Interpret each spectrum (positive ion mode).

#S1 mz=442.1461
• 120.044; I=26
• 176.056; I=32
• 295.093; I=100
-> Best structure, with high confidence: folic acid, Nc1nc(=O)c2nc(CNc3ccc(C(=O)NC(CCC(=O)O)C(=O)O)cc3)cnc2[nH]1 (C19H19N7O6, [M+H]+). Class: Carboxylic acids and derivatives. Estimated probability 0.98. Retention time: 3.5 min.
Possible structures for C19H19N7O6 [M+H]+ (probability): 0.98 folic acid, Nc1nc(=O)c2nc(CNc3ccc(C(=O)NC(CCC(=O)O)C(=O)O)cc3)cnc2[nH]1 | 0.02 not listed

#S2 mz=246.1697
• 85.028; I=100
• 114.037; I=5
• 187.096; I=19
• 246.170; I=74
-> Composition C12H24NO4+; not identified further. Estimated probability 0.96. Retention time: 1.4 min.

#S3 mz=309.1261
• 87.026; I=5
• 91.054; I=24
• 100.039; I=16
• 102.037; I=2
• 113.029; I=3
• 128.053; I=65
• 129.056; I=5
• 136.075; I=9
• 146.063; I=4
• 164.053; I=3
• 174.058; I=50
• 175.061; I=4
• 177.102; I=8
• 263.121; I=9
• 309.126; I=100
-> Composition C15H21N2O3S+; not identified further. Class: Carboxylic acids and derivatives. Estimated probability 1.00. Retention time: 5.0 min.

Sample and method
Instrument: impact II
Run type: blank
Title: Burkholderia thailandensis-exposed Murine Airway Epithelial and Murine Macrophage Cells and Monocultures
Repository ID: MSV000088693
